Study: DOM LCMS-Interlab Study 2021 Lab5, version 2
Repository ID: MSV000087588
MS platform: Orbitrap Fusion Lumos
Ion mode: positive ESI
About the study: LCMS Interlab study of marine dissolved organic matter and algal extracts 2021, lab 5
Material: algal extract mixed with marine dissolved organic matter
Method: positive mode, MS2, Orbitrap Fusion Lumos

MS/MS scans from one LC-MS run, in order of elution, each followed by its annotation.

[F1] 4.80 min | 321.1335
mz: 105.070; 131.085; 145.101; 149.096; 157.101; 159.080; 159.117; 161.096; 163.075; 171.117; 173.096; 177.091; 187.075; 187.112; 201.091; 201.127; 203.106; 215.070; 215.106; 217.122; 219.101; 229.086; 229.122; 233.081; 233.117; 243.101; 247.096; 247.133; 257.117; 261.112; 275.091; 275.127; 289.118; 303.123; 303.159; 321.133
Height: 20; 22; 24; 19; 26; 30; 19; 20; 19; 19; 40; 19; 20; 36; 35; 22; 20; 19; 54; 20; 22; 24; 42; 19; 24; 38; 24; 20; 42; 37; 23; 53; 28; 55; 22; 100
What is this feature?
Composition C17H21O6+; not identified further. (p = 1.00)

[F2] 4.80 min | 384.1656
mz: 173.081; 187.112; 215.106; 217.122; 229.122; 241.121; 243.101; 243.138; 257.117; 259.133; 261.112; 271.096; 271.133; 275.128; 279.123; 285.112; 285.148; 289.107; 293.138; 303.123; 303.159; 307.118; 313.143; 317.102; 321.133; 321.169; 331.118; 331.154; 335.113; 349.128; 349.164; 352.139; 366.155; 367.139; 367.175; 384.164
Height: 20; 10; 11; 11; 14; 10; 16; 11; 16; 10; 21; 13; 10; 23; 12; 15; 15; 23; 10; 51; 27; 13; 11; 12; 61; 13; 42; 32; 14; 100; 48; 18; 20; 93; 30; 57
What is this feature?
Composition C18H26NO8+; not identified further. (p = 1.00)

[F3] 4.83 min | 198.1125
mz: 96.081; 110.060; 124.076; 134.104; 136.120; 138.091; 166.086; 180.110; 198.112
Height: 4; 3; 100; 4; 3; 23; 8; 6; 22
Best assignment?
Ion C10H16NO3+, likely [M+H]+ of C10H15NO3; structure open. (p = 0.72)

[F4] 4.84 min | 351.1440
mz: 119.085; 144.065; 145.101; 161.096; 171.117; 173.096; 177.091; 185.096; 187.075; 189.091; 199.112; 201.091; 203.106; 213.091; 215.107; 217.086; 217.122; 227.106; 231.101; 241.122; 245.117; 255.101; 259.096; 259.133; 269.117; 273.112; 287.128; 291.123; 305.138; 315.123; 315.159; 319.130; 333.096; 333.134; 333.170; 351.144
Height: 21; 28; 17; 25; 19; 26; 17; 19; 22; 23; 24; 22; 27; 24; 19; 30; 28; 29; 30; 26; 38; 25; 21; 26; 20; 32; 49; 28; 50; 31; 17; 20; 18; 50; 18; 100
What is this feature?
Composition C18H23O7+; not identified further. (p = 1.00)

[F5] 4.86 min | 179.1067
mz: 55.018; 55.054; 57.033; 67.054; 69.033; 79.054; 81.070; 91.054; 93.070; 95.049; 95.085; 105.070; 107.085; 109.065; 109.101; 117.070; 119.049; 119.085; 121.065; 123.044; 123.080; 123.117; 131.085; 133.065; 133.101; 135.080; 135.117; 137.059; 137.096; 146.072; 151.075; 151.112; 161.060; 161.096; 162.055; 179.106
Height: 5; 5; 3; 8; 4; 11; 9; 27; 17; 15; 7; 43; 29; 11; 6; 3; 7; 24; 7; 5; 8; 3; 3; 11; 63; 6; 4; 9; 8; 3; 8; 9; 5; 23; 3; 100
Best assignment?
Ion C11H15O2+, likely [M+H]+ of C11H14O2; structure open. (p = 0.77).
Candidates, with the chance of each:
Loliolide, CC1(C)CC(O)CC2(C)OC(=O)C=C12 as [M+H-H2O]+ 0.19
4a,7-dimethyl-6,8a-dihydro-5H-chromen-2-one, CC1=CC2OC(=O)C=CC2(C)CC1 as [M+H]+ 0.04
not listed 0.77

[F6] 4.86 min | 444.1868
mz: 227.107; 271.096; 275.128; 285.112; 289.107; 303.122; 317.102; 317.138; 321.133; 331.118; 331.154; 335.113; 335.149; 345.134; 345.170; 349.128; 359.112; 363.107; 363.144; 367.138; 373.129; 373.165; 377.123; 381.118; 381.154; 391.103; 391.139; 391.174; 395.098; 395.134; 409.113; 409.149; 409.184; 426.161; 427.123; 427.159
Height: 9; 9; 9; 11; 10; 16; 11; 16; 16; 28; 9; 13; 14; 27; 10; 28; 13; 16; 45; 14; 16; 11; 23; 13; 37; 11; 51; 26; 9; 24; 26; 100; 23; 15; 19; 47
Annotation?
Assigned ions: 427.159 C20H27O10+, 409.149 C20H25O9+, 391.139 C20H23O8+. Ion C20H30NO10+, likely [M+NH4]+ of C20H26O10; structure open. (p = 0.95)

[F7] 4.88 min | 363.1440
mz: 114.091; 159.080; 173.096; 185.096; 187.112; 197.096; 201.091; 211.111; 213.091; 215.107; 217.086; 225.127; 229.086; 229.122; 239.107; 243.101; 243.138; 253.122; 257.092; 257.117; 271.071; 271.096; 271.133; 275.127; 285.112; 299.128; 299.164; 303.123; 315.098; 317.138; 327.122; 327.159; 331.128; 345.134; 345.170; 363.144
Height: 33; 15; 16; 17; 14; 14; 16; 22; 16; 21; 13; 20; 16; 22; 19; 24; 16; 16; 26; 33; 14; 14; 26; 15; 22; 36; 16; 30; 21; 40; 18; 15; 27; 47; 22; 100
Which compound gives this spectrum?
Composition C19H23O7+; not identified further. (p = 1.00)

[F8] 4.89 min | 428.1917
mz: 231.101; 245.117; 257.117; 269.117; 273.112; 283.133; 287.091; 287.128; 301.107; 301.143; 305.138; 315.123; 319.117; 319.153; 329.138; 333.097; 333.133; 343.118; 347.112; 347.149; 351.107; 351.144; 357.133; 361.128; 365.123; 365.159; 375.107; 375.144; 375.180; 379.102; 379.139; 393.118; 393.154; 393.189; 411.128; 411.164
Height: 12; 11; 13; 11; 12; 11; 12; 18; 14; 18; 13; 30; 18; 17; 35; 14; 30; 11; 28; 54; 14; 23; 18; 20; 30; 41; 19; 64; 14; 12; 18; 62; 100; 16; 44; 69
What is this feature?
Fragments: 411.164 C20H27O9+, 393.154 C20H25O8+, 375.144 C20H23O7+, 365.159 C19H25O7+, 347.149 C19H23O6+, 329.138 C19H21O5+. Ion C20H30NO9+, likely [M+NH4]+ of C20H26O9; structure open. (p = 0.97)

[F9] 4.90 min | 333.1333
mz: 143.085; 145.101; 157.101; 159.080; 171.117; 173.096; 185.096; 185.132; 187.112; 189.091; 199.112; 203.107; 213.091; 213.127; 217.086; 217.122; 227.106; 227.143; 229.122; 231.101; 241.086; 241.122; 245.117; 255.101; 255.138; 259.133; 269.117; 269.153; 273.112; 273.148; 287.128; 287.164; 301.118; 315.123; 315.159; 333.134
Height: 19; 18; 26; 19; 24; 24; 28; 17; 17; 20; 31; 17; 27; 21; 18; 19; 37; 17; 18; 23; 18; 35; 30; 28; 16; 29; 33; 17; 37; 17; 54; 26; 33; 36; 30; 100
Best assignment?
Composition C18H21O6+; not identified further. (p = 0.99)

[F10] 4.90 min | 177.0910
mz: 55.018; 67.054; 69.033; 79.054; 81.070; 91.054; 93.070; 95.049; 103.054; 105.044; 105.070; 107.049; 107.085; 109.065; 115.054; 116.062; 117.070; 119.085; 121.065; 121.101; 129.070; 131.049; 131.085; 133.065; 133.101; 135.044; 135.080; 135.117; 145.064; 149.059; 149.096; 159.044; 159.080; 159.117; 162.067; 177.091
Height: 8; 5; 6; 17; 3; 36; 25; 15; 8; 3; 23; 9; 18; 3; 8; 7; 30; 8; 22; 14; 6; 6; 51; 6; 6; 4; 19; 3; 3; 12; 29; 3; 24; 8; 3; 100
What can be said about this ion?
Composition C11H13O2+; not identified further. (p = 1.00)

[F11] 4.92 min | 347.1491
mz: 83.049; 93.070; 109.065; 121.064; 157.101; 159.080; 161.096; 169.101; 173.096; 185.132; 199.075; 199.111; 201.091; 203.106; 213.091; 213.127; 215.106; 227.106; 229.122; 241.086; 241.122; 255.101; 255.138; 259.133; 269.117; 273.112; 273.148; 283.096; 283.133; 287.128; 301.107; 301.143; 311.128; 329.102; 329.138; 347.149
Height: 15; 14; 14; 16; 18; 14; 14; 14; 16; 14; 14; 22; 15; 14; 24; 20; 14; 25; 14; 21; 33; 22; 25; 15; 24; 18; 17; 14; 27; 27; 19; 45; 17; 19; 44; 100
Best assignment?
Composition C19H23O6+; not identified further. (p = 1.00)

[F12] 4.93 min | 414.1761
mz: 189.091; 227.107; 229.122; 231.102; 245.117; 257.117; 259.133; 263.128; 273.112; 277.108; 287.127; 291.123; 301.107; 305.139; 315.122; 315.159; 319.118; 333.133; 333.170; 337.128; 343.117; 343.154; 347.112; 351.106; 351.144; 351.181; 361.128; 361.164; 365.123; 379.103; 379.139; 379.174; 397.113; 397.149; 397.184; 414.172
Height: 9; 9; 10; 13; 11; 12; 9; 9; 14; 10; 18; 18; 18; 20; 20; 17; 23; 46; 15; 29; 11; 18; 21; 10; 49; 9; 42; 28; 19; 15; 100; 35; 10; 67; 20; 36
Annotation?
Fragment formulas: 397.149 C19H25O9+, 379.139 C19H23O8+. Ion C19H28NO9+, likely [M+NH4]+ of C19H24O9; structure open. (p = 0.96)

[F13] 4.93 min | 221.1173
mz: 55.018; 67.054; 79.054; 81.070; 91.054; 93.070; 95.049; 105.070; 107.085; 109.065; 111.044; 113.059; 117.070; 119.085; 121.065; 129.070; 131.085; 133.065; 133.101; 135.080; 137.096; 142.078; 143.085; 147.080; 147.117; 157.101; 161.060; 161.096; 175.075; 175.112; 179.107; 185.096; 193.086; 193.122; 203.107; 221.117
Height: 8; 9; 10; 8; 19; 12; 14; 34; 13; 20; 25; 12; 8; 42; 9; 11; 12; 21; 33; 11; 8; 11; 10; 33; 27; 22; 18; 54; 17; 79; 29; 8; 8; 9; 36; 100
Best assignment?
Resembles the [M+H-H2O]+ spectrum of 9,9a-dihydroxy-3,4a,5-trimethyl-5,6,7,8,8a,9-hexahydro-4H-benzo[f][1]benzofuran-2-one (CC1=C2CC3(C)C(C)CCCC3C(O)C2(O)OC1=O, m/z 249.1485); the precursor differs by -C2H4. (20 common, 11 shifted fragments) That gives C13H17O3+. The scaffold is a hypothesis.

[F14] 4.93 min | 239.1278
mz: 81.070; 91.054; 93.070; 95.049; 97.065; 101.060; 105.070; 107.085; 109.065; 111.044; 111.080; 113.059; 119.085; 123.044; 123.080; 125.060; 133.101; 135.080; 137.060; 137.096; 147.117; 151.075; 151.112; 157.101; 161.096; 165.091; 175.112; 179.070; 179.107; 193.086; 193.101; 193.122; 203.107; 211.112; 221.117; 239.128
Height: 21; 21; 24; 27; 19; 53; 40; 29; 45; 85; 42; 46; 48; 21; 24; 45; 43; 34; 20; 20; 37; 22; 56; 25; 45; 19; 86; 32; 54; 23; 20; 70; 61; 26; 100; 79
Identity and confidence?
Fragment formulas: 221.117 C13H17O3+, 175.112 C12H15O+. Composition C13H19O4+; not identified further. (p = 1.00)

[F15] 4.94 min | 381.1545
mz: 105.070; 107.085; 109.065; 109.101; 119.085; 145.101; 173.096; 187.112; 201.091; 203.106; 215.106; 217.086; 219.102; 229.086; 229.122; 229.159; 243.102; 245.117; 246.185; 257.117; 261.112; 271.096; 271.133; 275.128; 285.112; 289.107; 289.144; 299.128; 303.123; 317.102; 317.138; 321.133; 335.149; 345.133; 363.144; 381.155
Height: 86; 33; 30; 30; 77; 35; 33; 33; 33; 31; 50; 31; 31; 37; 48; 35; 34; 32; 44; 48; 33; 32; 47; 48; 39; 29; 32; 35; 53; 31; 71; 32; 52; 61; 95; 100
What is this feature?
Assigned ions: 363.144 C19H23O7+, 317.138 C18H21O5+, 119.085 C9H11+, 105.070 C8H9+. Ion C19H25O8+, likely [M+H]+ of C19H24O8; structure open. (p = 0.91)

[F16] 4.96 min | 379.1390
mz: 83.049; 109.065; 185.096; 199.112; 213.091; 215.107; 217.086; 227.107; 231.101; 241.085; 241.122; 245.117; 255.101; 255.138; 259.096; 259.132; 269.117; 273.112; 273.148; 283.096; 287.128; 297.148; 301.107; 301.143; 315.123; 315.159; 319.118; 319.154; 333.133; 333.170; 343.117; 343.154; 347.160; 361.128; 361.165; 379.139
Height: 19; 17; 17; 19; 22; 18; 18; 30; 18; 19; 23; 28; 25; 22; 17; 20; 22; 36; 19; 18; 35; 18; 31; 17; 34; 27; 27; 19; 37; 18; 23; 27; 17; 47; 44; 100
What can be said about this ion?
Composition C19H23O8+; not identified further. (p = 1.00)

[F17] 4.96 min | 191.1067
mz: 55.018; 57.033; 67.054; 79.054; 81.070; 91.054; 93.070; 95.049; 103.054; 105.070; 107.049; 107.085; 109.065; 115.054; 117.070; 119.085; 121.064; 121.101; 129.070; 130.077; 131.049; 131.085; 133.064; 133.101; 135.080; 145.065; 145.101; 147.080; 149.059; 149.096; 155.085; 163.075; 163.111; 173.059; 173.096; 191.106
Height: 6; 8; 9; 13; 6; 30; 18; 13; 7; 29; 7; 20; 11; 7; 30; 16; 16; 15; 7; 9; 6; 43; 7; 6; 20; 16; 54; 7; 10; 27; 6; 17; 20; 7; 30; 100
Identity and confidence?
Composition C12H15O2+; not identified further. (p = 1.00)

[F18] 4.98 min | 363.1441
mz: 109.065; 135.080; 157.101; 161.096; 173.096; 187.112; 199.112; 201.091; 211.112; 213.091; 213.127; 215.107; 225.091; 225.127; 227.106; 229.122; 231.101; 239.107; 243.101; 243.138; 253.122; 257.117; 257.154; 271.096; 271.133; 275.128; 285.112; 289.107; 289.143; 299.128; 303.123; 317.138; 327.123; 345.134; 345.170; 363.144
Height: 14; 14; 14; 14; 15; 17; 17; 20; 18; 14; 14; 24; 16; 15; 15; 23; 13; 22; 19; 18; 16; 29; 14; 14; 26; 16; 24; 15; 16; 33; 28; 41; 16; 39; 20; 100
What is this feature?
Ion C19H23O7+, likely [M+H]+ of C19H22O7; structure open. (p = 0.92)
